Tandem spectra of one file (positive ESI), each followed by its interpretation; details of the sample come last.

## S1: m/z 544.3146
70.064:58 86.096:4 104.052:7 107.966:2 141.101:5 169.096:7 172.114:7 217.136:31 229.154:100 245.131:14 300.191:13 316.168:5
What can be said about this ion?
Likely formula C25H45N5O6S ([M+H]+, ion C25H46N5O6S+). Elutes at 12.0 min.
Assigned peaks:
- 70.064: C4H8N+
- 104.052: C4H10NS+
- 141.101: C7H13N2O+
- 169.096: C8H13N2O2+
- 172.114: C9H18NS+
- 217.136: C10H21N2OS+
- 229.154: C11H21N2O3+

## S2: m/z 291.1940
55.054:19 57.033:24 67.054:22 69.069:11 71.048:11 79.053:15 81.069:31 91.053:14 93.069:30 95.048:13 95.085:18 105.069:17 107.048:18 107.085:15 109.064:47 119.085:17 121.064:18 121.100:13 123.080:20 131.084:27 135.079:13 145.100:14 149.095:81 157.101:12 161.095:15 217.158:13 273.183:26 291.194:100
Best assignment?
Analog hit: FA 18:3;O2 | [M+H-H2O]+ | delta -2.0157 | -H2. That gives C18H27O3+. Treat the relationship as a lead only. Elutes at 12.2 min.
Assigned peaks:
- 55.054: C4H7+
- 57.033: C3H5O+
- 67.054: C5H7+
- 69.069: C5H9+
- 71.048: C4H7O+
- 79.053: C6H7+
- 81.069: C6H9+
- 91.053: C7H7+
- 93.069: C7H9+ (C11H18O3 lost)
- 95.048: C6H7O+ (C12H20O2 lost)
- 95.085: C7H11+ (C11H16O3 lost)
- 105.069: C8H9+ (C10H18O3 lost)
- 107.048: C7H7O+ (C11H20O2 lost)
- 107.085: C8H11+ (C10H16O3 lost)
- 109.064: C7H9O+ (C11H18O2 lost)
- 119.085: C9H11+ (C9H16O3 lost)
- 121.064: C8H9O+ (C10H18O2 lost)
- 121.100: C9H13+ (C9H14O3 lost)
- 123.080: C8H11O+ (C10H16O2 lost)
- 131.084: C10H11+ (C8H16O3 lost)
- 135.079: C9H11O+ (C9H16O2 lost)
- 145.100: C11H13+ (C7H14O3 lost)
- 149.095: C10H13O+ (C8H14O2 lost)
- 157.101: C12H13+ (C6H14O3 lost)
- 161.095: C11H13O+ (C7H14O2 lost)
- 273.183: C18H25O2+ (H2O lost)
- 291.194: C18H27O3+ (precursor)

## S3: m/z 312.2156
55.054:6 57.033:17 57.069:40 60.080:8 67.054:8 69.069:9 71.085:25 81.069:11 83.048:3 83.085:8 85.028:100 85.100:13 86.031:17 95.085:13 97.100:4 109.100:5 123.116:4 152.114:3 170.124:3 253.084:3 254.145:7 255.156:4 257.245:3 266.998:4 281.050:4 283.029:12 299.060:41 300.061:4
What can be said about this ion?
acylcarnitine; CAR 10:2; C17H29NO4; [M+H]+. Elutes at 12.3 min.
Assigned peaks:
- 55.054: C4H7+
- 57.033: C3H5O+
- 57.069: C4H9+
- 60.080: C3H10N+
- 67.054: C5H7+
- 69.069: C5H9+
- 71.085: C5H11+
- 81.069: C6H9+
- 83.085: C6H11+
- 85.028: C4H5O2+
- 85.100: C6H13+
- 95.085: C7H11+
- 109.100: C8H13+

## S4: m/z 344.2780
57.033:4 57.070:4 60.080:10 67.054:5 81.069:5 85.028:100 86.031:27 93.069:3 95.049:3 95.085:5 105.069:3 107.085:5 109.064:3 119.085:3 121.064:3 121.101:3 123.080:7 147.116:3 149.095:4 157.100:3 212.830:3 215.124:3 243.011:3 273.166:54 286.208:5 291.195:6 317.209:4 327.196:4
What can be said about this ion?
Ion formula C19H38NO4+; adduct and structure open. Elutes at 12.4 min.
Assigned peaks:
- 57.070: C4H9+
- 60.080: C3H10N+
- 67.054: C5H7+
- 81.069: C6H9+
- 85.028: C4H5O2+
- 95.085: C7H11+
- 107.085: C8H11+
- 123.080: C8H11O+
- 149.095: C10H13O+ (C9H25NO3 lost)

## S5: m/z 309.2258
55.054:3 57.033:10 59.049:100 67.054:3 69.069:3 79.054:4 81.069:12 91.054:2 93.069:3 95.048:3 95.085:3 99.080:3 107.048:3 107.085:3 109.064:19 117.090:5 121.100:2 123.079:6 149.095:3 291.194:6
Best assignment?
Likely formula C15H32O6 ([M+H]+, ion C15H33O6+). Elutes at 12.4 min.
Assigned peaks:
- 57.033: C3H5O+
- 59.049: C3H7O+
- 79.054: C6H7+
- 81.069: C6H9+
- 109.064: C7H9O+
- 117.090: C6H13O2+ (C9H20O4 lost)
- 123.079: C8H11O+ (C7H22O5 lost)

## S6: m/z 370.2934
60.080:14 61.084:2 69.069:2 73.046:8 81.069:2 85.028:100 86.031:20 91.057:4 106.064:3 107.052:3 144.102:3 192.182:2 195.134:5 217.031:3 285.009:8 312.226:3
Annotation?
Ion formula C21H40NO4+; adduct and structure open. Likely class: Fatty Acyls. Elutes at 12.4 min.
Assigned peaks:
- 60.080: C3H10N+
- 85.028: C4H5O2+

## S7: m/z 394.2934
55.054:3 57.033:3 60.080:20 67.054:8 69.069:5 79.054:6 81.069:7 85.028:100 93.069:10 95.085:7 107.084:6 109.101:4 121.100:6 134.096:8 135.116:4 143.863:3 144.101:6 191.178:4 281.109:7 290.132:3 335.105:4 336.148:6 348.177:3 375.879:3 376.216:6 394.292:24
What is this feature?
Ion formula C23H40NO4+; adduct and structure open. Elutes at 12.4 min.
Assigned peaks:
- 60.080: C3H10N+
- 67.054: C5H7+
- 69.069: C5H9+
- 79.054: C6H7+
- 81.069: C6H9+
- 85.028: C4H5O2+
- 93.069: C7H9+
- 95.085: C7H11+
- 107.084: C8H11+
- 109.101: C8H13+
- 121.100: C9H13+
- 134.096: C9H12N+
- 144.101: C7H14NO2+
- 394.292: C23H40NO4+ (precursor)

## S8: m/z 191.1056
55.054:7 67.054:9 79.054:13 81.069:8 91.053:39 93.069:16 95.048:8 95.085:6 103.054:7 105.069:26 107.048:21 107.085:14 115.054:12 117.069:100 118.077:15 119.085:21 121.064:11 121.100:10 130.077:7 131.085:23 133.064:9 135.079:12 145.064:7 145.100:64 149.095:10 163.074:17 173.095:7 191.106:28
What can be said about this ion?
Ion formula C12H15O2+; adduct and structure open. Possibly formed in the source. Elutes at 12.4 min.
Assigned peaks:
- 55.054: C4H7+ (C8H8O2 lost)
- 67.054: C5H7+ (C7H8O2 lost)
- 79.054: C6H7+ (C6H8O2 lost)
- 81.069: C6H9+ (C6H6O2 lost)
- 91.053: C7H7+ (C5H8O2 lost)
- 93.069: C7H9+ (C5H6O2 lost)
- 95.048: C6H7O+ (C6H8O lost)
- 95.085: C7H11+ (C5H4O2 lost)
- 103.054: C8H7+ (C4H8O2 lost)
- 105.069: C8H9+ (C4H6O2 lost)
- 107.048: C7H7O+ (C5H8O lost)
- 107.085: C8H11+ (C4H4O2 lost)
- 115.054: C9H7+ (C3H8O2 lost)
- 117.069: C9H9+ (C3H6O2 lost)
- 118.077: C9H10+•
- 119.085: C9H11+ (C3H4O2 lost)
- 121.064: C8H9O+ (C4H6O lost)
- 121.100: C9H13+ (C3H2O2 lost)
- 131.085: C10H11+ (C2H4O2 lost)
- 133.064: C9H9O+ (C3H6O lost)
- 135.079: C9H11O+ (C3H4O lost)
- 145.064: C10H9O+ (C2H6O lost)
- 145.100: C11H13+ (CH2O2 lost)
- 149.095: C10H13O+ (C2H2O lost)
- 163.074: C10H11O2+ (C2H4 lost)
- 173.095: C12H13O+ (H2O lost)
- 191.106: C12H15O2+ (precursor)

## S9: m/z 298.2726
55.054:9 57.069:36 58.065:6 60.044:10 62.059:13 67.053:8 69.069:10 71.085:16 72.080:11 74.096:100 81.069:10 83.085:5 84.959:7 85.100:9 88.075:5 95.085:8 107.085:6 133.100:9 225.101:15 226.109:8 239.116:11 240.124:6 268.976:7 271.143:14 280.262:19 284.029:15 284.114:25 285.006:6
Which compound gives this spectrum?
Ion formula C18H36NO2+; adduct and structure open. Elutes at 12.4 min.
Assigned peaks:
- 55.054: C4H7+
- 57.069: C4H9+
- 58.065: C3H8N+
- 60.044: C2H6NO+
- 62.059: C2H8NO+
- 67.053: C5H7+
- 69.069: C5H9+
- 71.085: C5H11+
- 72.080: C4H10N+
- 74.096: C4H12N+
- 81.069: C6H9+
- 83.085: C6H11+
- 85.100: C6H13+
- 88.075: C4H10NO+
- 95.085: C7H11+
- 107.085: C8H11+ (C10H25NO2 lost)
- 133.100: C10H13+ (C8H23NO2 lost)
- 280.262: C18H34NO+ (H2O lost)

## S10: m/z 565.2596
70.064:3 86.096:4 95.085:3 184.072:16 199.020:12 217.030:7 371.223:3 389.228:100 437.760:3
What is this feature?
Likely formula C27H42O11 ([M+Na]+, ion C27H42NaO11+). Elutes at 12.4 min.
Possible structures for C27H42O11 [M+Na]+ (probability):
- Cortolone-3-glucuronide, CC12CC(OC3OC(C(=O)O)C(O)C(O)C3O)CCC1CCC1C2C(=O)CC2(C)C1CCC2(O)C(O)CO (0.45)
- CC12CCC(O)CC1CCC1C2C(O)CC2(C)C1CCC2(O)C(=O)COC1OC(C(=O)O)C(O)C(O)C1O (0.15)
- CC12CCC(OC3OC(C(=O)O)C(O)C(O)C3O)CC1CCC1C2C(O)CC2(C)C1CCC2(O)C(=O)CO (0.12)
- CC(=O)C1CCC2C3CCC4CC(O)(OC5OC(C(=O)O)C(O)C(O)C5O)C(O)(O)CC4(C)C3CCC12C (0.03)
- not listed (0.25)
Assigned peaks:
- 184.072: C9H12O4+•
- 199.020: C6H8NaO6+
- 217.030: C6H10NaO7+
- 389.228: C21H34NaO5+ (C6H8O6 lost)

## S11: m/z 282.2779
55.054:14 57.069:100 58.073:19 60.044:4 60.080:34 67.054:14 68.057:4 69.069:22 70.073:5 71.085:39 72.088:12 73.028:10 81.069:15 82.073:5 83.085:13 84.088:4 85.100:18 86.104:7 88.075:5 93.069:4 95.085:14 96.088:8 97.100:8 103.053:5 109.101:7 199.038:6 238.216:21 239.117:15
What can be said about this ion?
Ion formula C18H36NO+; adduct and structure open. Elutes at 12.4 min.
Assigned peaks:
- 55.054: C4H7+
- 57.069: C4H9+
- 60.044: C2H6NO+
- 60.080: C3H10N+
- 67.054: C5H7+
- 69.069: C5H9+
- 71.085: C5H11+
- 81.069: C6H9+
- 83.085: C6H11+ (C12H25NO lost)
- 85.100: C6H13+ (C12H23NO lost)
- 88.075: C4H10NO+ (C14H26 lost)
- 95.085: C7H11+ (C11H25NO lost)
- 97.100: C7H13+ (C11H23NO lost)
- 109.101: C8H13+ (C10H23NO lost)
- 238.216: C15H28NO+ (C3H8 lost)

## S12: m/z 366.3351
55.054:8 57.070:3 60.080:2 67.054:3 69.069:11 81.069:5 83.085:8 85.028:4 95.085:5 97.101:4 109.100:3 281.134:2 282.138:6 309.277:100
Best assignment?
Ion formula C23H44NO2+; adduct and structure open. Elutes at 12.5 min.
Assigned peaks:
- 55.054: C4H7+
- 69.069: C5H9+
- 81.069: C6H9+
- 83.085: C6H11+
- 85.028: C4H5O2+
- 95.085: C7H11+
- 97.101: C7H13+
- 309.277: C20H37O2+ (C3H7N lost)

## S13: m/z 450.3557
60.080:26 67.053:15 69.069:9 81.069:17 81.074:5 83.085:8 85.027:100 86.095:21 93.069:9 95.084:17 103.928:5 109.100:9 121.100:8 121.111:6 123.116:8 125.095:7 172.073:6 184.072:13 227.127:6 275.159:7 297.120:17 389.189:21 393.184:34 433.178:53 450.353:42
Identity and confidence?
Ion formula C27H48NO4+; adduct and structure open. Elutes at 12.5 min.
Assigned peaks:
- 60.080: C3H10N+
- 67.053: C5H7+
- 69.069: C5H9+
- 81.069: C6H9+
- 83.085: C6H11+
- 85.027: C4H5O2+
- 86.095: C5H12N+
- 93.069: C7H9+
- 95.084: C7H11+
- 109.100: C8H13+
- 121.100: C9H13+
- 123.116: C9H15+
- 125.095: C8H13O+
- 184.072: C9H12O4+•
- 227.127: C12H19O4+
- 450.353: C27H48NO4+ (precursor)

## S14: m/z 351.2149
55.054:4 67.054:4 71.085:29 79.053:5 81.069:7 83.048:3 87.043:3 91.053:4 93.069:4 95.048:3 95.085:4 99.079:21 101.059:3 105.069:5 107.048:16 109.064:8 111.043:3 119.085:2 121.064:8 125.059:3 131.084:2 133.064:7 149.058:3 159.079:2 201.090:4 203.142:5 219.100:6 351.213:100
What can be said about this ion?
Ion formula C20H31O5+; adduct and structure open. Elutes at 12.5 min.
Assigned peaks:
- 55.054: C4H7+
- 67.054: C5H7+
- 71.085: C5H11+
- 79.053: C6H7+
- 81.069: C6H9+
- 83.048: C5H7O+
- 87.043: C4H7O2+
- 91.053: C7H7+
- 93.069: C7H9+
- 95.048: C6H7O+
- 95.085: C7H11+
- 99.079: C6H11O+
- 101.059: C5H9O2+
- 105.069: C8H9+
- 107.048: C7H7O+
- 109.064: C7H9O+
- 111.043: C6H7O2+
- 119.085: C9H11+
- 121.064: C8H9O+
- 125.059: C7H9O2+
- 131.084: C10H11+
- 133.064: C9H9O+
- 149.058: C9H9O2+
- 159.079: C11H11O+ (C9H20O4 lost)
- 203.142: C14H19O+ (C6H12O4 lost)
- 219.100: C13H15O3+ (C7H16O2 lost)
- 351.213: C20H31O5+ (precursor)

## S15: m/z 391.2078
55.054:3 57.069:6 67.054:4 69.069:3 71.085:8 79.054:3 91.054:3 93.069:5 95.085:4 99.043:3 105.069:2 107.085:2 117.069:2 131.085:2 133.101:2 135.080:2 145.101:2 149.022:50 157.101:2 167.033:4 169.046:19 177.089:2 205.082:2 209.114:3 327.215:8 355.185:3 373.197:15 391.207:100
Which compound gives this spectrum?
Likely formula C20H32O6 ([M+Na]+, ion C20H32NaO6+). Elutes at 12.5 min.
Assigned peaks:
- 55.054: C4H7+
- 57.069: C4H9+
- 67.054: C5H7+
- 69.069: C5H9+
- 71.085: C5H11+
- 79.054: C6H7+
- 91.054: C7H7+
- 93.069: C7H9+
- 95.085: C7H11+
- 99.043: C5H7O2+
- 107.085: C8H11+
- 131.085: C10H11+
- 133.101: C10H13+
- 149.022: C8H5O3+
- 167.033: C8H7O4+
- 169.046: C6H10NaO4+
- 177.089: C11H13O2+
- 205.082: C10H14NaO3+ (C10H18O3 lost)
- 373.197: C20H30NaO5+ (H2O lost)
- 391.207: C20H32NaO6+ (precursor)

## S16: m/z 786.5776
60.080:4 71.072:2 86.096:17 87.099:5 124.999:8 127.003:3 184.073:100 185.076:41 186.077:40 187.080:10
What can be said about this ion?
Unassigned. Elutes at 12.5 min.

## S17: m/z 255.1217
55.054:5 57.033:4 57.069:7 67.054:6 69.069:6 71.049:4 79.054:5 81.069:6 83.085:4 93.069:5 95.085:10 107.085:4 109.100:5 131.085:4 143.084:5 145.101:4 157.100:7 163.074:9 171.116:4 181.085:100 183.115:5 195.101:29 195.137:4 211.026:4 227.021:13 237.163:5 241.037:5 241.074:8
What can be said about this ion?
Ion formula C13H19O5+; adduct and structure open. Elutes at 12.5 min.
Assigned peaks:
- 55.054: C4H7+
- 57.069: C4H9+ (C9H10O5 lost)
- 67.054: C5H7+ (C8H12O5 lost)
- 69.069: C5H9+ (C8H10O5 lost)
- 79.054: C6H7+ (C7H12O5 lost)
- 81.069: C6H9+ (C7H10O5 lost)
- 83.085: C6H11+ (C7H8O5 lost)
- 93.069: C7H9+ (C6H10O5 lost)
- 95.085: C7H11+ (C6H8O5 lost)
- 107.085: C8H11+ (C5H8O5 lost)
- 109.100: C8H13+ (C5H6O5 lost)
- 143.084: C11H11+ (C2H8O5 lost)
- 157.100: C12H13+ (CH6O5 lost)
- 163.074: C10H11O2+ (C3H8O3 lost)
- 181.085: C10H13O3+ (C3H6O2 lost)
- 195.101: C11H15O3+ (C2H4O2 lost)

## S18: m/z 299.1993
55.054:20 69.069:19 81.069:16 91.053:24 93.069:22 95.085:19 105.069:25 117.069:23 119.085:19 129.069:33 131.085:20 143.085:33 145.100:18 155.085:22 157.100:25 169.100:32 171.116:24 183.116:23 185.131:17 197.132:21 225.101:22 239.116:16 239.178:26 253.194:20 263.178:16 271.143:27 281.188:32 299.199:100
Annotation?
Ion formula C20H27O2+; adduct and structure open. Elutes at 12.5 min.
Assigned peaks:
- 55.054: C4H7+
- 69.069: C5H9+
- 81.069: C6H9+
- 91.053: C7H7+
- 93.069: C7H9+
- 95.085: C7H11+
- 105.069: C8H9+ (C12H18O2 lost)
- 117.069: C9H9+ (C11H18O2 lost)
- 119.085: C9H11+ (C11H16O2 lost)
- 129.069: C10H9+ (C10H18O2 lost)
- 131.085: C10H11+ (C10H16O2 lost)
- 143.085: C11H11+ (C9H16O2 lost)
- 145.100: C11H13+ (C9H14O2 lost)
- 155.085: C12H11+ (C8H16O2 lost)
- 157.100: C12H13+ (C8H14O2 lost)
- 169.100: C13H13+ (C7H14O2 lost)
- 171.116: C13H15+ (C7H12O2 lost)
- 183.116: C14H15+ (C6H12O2 lost)
- 185.131: C14H17+ (C6H10O2 lost)
- 197.132: C15H17+ (C5H10O2 lost)
- 239.178: C18H23+ (C2H4O2 lost)
- 253.194: C19H25+ (CH2O2 lost)
- 263.178: C20H23+ (2 H2O lost)
- 281.188: C20H25O+ (H2O lost)
- 299.199: C20H27O2+ (precursor)

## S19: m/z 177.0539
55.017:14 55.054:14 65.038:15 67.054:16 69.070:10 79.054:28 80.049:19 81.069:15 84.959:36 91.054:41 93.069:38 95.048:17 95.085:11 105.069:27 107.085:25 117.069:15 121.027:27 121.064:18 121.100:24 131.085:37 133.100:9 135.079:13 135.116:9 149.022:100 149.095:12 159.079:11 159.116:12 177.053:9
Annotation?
Ion formula C10H9O3+; adduct and structure open. Elutes at 12.5 min.
Assigned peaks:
- 55.017: C3H3O+ (C7H6O2 lost)
- 65.038: C5H5+ (C5H4O3 lost)
- 79.054: C6H7+ (C4H2O3 lost)
- 91.054: C7H7+ (C3H2O3 lost)
- 93.069: C7H9+ (C3O3 lost)
- 95.048: C6H7O+ (C4H2O2 lost)
- 105.069: C8H9+ (C2O3 lost)
- 121.027: C7H5O2+ (C3H4O lost)
- 121.064: C8H9O+ (C2O2 lost)
- 149.022: C8H5O3+ (C2H4 lost)
- 177.053: C10H9O3+ (precursor)

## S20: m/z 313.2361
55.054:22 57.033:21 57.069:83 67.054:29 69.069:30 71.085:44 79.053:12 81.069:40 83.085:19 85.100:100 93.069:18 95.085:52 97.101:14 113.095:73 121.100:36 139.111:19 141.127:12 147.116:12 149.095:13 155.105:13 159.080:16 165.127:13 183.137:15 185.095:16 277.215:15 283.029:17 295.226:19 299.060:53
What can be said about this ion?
Ion formula C18H33O4+; adduct and structure open. Elutes at 12.6 min.
Possible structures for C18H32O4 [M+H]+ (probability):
- 10,12-dioxooctadecanoic acid, CCCCCCC(=O)CC(=O)CCCCCCCCC(=O)O (0.13)
- not listed (0.87)
Assigned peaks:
- 55.054: C4H7+
- 57.033: C3H5O+
- 57.069: C4H9+
- 67.054: C5H7+
- 69.069: C5H9+
- 71.085: C5H11+
- 79.053: C6H7+
- 81.069: C6H9+
- 83.085: C6H11+
- 85.100: C6H13+
- 93.069: C7H9+
- 95.085: C7H11+
- 97.101: C7H13+
- 113.095: C7H13O+
- 121.100: C9H13+ (C9H20O4 lost)
- 139.111: C9H15O+ (C9H18O3 lost)
- 141.127: C9H17O+ (C9H16O3 lost)
- 147.116: C11H15+ (C7H18O4 lost)
- 149.095: C10H13O+ (C8H20O3 lost)
- 155.105: C9H15O2+ (C9H18O2 lost)
- 159.080: C11H11O+ (C7H22O3 lost)
- 165.127: C11H17O+ (C7H16O3 lost)
- 183.137: C11H19O2+ (C7H14O2 lost)
- 295.226: C18H31O3+ (H2O lost)

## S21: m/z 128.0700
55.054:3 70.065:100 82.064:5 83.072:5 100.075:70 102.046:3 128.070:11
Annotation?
No annotation. Elutes at 12.6 min.

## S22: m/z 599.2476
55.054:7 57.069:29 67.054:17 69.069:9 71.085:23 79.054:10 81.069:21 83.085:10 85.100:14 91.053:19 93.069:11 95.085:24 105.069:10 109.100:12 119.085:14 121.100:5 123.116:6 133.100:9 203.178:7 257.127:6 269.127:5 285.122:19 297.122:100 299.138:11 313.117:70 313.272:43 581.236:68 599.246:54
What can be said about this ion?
Likely formula C33H34N4O7 ([M+H]+, ion C33H35N4O7+). Elutes at 12.6 min.
Assigned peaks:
- 55.054: C4H7+
- 57.069: C4H9+
- 67.054: C5H7+
- 69.069: C5H9+
- 71.085: C5H11+
- 79.054: C6H7+
- 81.069: C6H9+
- 83.085: C6H11+
- 85.100: C6H13+
- 91.053: C7H7+
- 93.069: C7H9+
- 95.085: C7H11+
- 105.069: C8H9+
- 109.100: C8H13+
- 119.085: C9H11+
- 121.100: C9H13+
- 123.116: C9H15+
- 133.100: C10H13+
- 203.178: C15H23+
- 257.127: C15H17N2O2+
- 269.127: C16H17N2O2+
- 285.122: C16H17N2O3+
- 297.122: C17H17N2O3+
- 299.138: C17H19N2O3+
- 313.117: C17H17N2O4+
- 581.236: C33H33N4O6+ (H2O lost)
- 599.246: C33H35N4O7+ (precursor)

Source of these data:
Organism: Homo sapiens
Mass spectrometer: Orbitrap Fusion Lumos
Study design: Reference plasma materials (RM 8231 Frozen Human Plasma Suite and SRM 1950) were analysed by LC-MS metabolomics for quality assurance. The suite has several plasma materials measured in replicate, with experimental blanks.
Material: plasma (NIST RM 8231 suite)
Extract: cold ethanol protein precipitation
Group: suite 3 material B
Method: C18 HSS T3, positive mode
Project: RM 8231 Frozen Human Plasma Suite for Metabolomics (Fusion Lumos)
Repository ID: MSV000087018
